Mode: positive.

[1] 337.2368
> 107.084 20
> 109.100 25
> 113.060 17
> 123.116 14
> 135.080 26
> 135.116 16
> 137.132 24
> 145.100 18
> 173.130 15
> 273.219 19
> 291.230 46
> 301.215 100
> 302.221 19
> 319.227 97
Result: Composition C20H33O4+; not identified further. (p = 1.00). RT 274 s.
Peak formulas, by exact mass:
  109.100 C8H13+
  113.060 C6H9O2+
  123.116 C9H15+
  135.080 C9H11O+
  135.116 C10H15+
  137.132 C10H17+
  145.100 C11H13+
  273.219 C19H29O+
  291.230 C19H31O2+
  301.215 C20H29O2+
  319.227 C20H31O3+

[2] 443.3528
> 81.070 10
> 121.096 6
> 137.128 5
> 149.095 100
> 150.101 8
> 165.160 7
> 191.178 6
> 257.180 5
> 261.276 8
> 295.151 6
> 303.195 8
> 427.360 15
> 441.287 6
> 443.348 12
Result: Composition C29H47O3+; not identified further. (p = 0.92). RT 446 s.
Peak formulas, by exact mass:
  81.070 C6H9+
  149.095 C10H13O+
  303.195 C19H27O3+
  443.348 precursor
Structure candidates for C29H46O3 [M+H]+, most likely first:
  7-Oxocholesteryl acetate, CC(=O)OC1CCC2(C)C(=CC(=O)C3C2CCC2(C)C(C(C)CCCC(C)C)CCC32)C1: 0.28
  other: 0.72

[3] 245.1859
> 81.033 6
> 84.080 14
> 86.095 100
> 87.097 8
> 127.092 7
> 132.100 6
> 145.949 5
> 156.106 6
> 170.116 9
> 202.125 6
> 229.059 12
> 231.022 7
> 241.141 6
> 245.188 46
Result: Likely formula C12H24N2O3 ([M+H]+, ion C12H25N2O3+). Likely class: Carboxylic acids and derivatives. (p = 0.93). RT 146 s.
Peak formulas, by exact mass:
  81.033 C5H5O+
  84.080 C5H10N+
  86.095 C5H12N+
  170.116 C9H16NO2+
  245.188 precursor
Structure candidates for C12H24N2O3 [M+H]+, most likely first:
  Leucylleucine, CC(C)CC(N)C(=O)NC(CC(C)C)C(=O)O: 0.21
  H-Leu-Ile-OH, CCC(C)C(NC(=O)C(N)CC(C)C)C(=O)O: 0.06
  other: 0.73

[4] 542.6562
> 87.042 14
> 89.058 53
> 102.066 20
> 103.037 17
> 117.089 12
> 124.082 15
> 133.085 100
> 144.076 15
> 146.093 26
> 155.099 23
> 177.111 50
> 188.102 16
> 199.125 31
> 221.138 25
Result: Unknown. RT 232 s.

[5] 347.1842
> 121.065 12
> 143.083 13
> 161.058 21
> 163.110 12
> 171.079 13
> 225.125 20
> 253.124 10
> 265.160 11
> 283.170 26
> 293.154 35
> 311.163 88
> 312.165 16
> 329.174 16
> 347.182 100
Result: Composition C20H27O5+; not identified further. (p = 0.99). RT 181 s.
Peak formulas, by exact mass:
  121.065 C8H9O+
  161.058 C10H9O2+
  283.170 C19H23O2+
  293.154 C20H21O2+
  311.163 C20H23O3+
  329.174 C20H25O4+
  347.182 precursor

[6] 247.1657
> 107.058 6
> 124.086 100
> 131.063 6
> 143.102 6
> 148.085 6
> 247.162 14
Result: Composition C12H19N6+; not identified further. (p = 0.98). RT 571 s.
Peak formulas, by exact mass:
  124.086 C6H10N3+

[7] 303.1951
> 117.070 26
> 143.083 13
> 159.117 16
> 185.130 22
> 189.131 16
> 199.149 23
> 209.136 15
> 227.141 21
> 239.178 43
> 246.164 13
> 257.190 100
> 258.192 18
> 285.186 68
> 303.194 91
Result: Composition C19H27O3+; not identified further. (p = 1.00). RT 226 s.
Peak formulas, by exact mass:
  117.070 C9H9+
  159.117 C12H15+
  239.178 C18H23+
  257.190 C18H25O+
  285.186 C19H25O2+
  303.194 precursor

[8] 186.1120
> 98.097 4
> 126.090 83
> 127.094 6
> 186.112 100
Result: Likely formula C9H15NO3 ([M+H]+, ion C9H16NO3+). (p = 0.93). RT 161 s.
Peak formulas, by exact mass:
  98.097 C6H12N+
  126.090 C7H12NO+
  186.112 precursor

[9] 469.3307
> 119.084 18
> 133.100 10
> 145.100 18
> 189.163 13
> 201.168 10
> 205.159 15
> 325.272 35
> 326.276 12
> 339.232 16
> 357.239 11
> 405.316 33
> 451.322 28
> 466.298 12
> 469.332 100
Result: Composition C30H45O4+; not identified further. (p = 1.00). RT 345 s.
Peak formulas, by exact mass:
  119.084 C9H11+
  133.100 C10H13+
  145.100 C11H13+
  189.163 C14H21+
  205.159 C14H21O+
  325.272 C20H37O3+
  339.232 C23H31O2+
  405.316 C29H41O+
  451.322 C30H43O3+
  469.332 precursor
Structure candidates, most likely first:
  Quillaic acid, CC1(C)CCC2(C(=O)O)C(O)CC3(C)C(=CCC4C5(C)CCC(O)C(C)(C=O)C5CCC43C)C2C1 as [M+H-H2O]+: 0.18
  CC1CCC2(C(=O)O)CCC3(C)C(=CCC4C5(C)CCC(=O)C(C)(C)C5C(O)CC43C)C2C1(C)O as [M+H-H2O]+: 0.08
  actinidic acid, C=C1CCC2(C(=O)O)CCC3(C)C(=CCC4C5(C)CC(O)C(O)C(C)(CO)C5CCC43C)C2C1C as [M+H-H2O]+: 0.07
  Liquidambaric lactone, CC1(C)CCC23CCC4(C)C5(C)CCC6C(C)(C)C(=O)CCC6(C)C5C5OC5C4(OC2=O)C3C1 as [M+H]+: 0.05
  other: 0.62

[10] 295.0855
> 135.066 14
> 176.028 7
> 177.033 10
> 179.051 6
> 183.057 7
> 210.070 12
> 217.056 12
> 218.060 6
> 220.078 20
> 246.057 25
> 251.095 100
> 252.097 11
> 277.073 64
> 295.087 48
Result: Likely formula C12H14N4O3S ([M+H]+, ion C12H15N4O3S+). (p = 0.91). RT 149 s.
Peak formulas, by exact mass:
  135.066 C6H7N4+
  177.033 C5H9N2O3S+
  179.051 C10H11OS+
  210.070 C9H12N3OS+
  218.060 C7H12N3O3S+
  246.057 C11H10N4OS+•
  251.095 C11H15N4OS+
  277.073 C12H13N4O2S+
  295.087 precursor

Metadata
Sample origin: Homo sapiens
Instrument: maXis
Study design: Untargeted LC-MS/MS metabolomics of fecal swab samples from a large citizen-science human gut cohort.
Clinical group: unhealthy (not otherwise specified)
Material: feces
Extract: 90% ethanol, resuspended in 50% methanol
Data set: AmericanGut3K dataset
Tags: Fecal
